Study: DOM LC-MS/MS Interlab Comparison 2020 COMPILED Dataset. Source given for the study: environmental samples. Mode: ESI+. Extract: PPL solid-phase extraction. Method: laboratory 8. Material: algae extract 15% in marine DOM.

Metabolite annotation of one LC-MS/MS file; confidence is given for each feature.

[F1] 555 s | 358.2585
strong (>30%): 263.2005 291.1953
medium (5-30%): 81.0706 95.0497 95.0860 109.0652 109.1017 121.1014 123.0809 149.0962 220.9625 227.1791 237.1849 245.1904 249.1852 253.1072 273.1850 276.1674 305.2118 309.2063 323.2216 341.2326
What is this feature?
The ion is C19H36NO5+. Confidence 1.00.
Peak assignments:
- m/z 81.0706 C6H9+
- m/z 95.0497 C6H7O+
- m/z 95.0860 C7H11+
- m/z 109.0652 C7H9O+
- m/z 109.1017 C8H13+
- m/z 121.1014 C9H13+
- m/z 123.0809 C8H11O+
- m/z 149.0962 C10H13O+
- m/z 227.1791 C17H23+
- m/z 237.1849 C15H25O2+
- m/z 245.1904 C17H25O+
- m/z 249.1852 C16H25O2+
- m/z 263.2005 C17H27O2+ loss of C2H9NO3
- m/z 273.1850 C18H25O2+ loss of CH11NO3
- m/z 291.1953 C18H27O3+ loss of CH9NO2
- m/z 305.2118 C19H29O3+ loss of 2 H2O + NH3
- m/z 309.2063 C18H29O4+ loss of CH7NO
- m/z 323.2216 C19H31O4+ loss of H2O + NH3
- m/z 341.2326 C19H33O5+ loss of NH3

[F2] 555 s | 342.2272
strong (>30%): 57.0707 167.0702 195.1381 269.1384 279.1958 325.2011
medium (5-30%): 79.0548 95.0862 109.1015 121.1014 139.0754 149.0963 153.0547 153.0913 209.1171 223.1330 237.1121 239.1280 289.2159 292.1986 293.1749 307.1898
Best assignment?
The ion is C18H32NO5+. Confidence 0.97.
Peak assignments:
- m/z 57.0707 C4H9+
- m/z 79.0548 C6H7+
- m/z 95.0862 C7H11+
- m/z 109.1015 C8H13+
- m/z 121.1014 C9H13+
- m/z 139.0754 C8H11O2+
- m/z 149.0963 C10H13O+
- m/z 153.0547 C8H9O3+
- m/z 153.0913 C9H13O2+
- m/z 167.0702 C9H11O3+
- m/z 195.1381 C12H19O2+
- m/z 209.1171 C12H17O3+
- m/z 223.1330 C13H19O3+
- m/z 239.1280 C13H19O4+
- m/z 269.1384 C14H21O5+ loss of C4H11N
- m/z 279.1958 C17H27O3+ loss of CH5NO2
- m/z 293.1749 C17H25O4+ loss of CH7NO
- m/z 325.2011 C18H29O5+ loss of NH3

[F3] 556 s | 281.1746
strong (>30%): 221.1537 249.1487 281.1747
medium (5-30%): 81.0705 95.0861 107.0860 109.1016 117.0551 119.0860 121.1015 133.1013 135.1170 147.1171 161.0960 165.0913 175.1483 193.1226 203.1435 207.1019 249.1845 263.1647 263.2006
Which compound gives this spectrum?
The ion is C16H25O4+. Confidence 1.00.
Peak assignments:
- m/z 81.0705 C6H9+
- m/z 95.0861 C7H11+
- m/z 107.0860 C8H11+
- m/z 109.1016 C8H13+
- m/z 117.0551 C5H9O3+
- m/z 119.0860 C9H11+
- m/z 121.1015 C9H13+
- m/z 133.1013 C10H13+
- m/z 135.1170 C10H15+
- m/z 147.1171 C11H15+
- m/z 161.0960 C11H13O+
- m/z 165.0913 C10H13O2+
- m/z 175.1483 C13H19+
- m/z 193.1226 C12H17O2+ loss of C4H8O2
- m/z 203.1435 C14H19O+ loss of C2H6O3
- m/z 207.1019 C12H15O3+ loss of C4H10O
- m/z 221.1537 C14H21O2+ loss of C2H4O2
- m/z 249.1487 C15H21O3+ loss of CH4O
- m/z 263.1647 C16H23O3+ loss of H2O
- m/z 281.1747 C16H25O4+ precursor

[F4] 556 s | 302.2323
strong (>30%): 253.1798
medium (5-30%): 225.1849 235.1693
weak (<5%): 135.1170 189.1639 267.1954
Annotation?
The ion is C16H32NO4+. Confidence 1.00.
Peak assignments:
- m/z 135.1170 C10H15+
- m/z 189.1639 C14H21+
- m/z 225.1849 C14H25O2+ loss of C2H7NO2
- m/z 235.1693 C15H23O2+ loss of CH9NO2
- m/z 253.1798 C15H25O3+ loss of CH7NO
- m/z 267.1954 C16H27O3+ loss of H2O + NH3

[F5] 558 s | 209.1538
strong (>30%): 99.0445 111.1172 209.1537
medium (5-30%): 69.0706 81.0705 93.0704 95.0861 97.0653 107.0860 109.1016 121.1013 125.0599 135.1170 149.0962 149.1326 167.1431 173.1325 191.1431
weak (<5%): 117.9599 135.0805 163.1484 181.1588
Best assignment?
The ion is C13H21O2+. Confidence 0.99.
Peak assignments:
- m/z 69.0706 C5H9+
- m/z 81.0705 C6H9+
- m/z 93.0704 C7H9+
- m/z 95.0861 C7H11+
- m/z 97.0653 C6H9O+
- m/z 99.0445 C5H7O2+
- m/z 107.0860 C8H11+
- m/z 109.1016 C8H13+
- m/z 111.1172 C8H15+ loss of C5H6O2
- m/z 121.1013 C9H13+ loss of C4H8O2
- m/z 125.0599 C7H9O2+ loss of C6H12
- m/z 135.0805 C9H11O+ loss of C4H10O
- m/z 135.1170 C10H15+ loss of C3H6O2
- m/z 149.0962 C10H13O+ loss of C3H8O
- m/z 149.1326 C11H17+ loss of C2H4O2
- m/z 163.1484 C12H19+ loss of CH2O2
- m/z 167.1431 C11H19O+ loss of C2H2O
- m/z 173.1325 C13H17+ loss of 2 H2O
- m/z 181.1588 C12H21O+ loss of CO
- m/z 191.1431 C13H19O+ loss of H2O
- m/z 209.1537 C13H21O2+ precursor
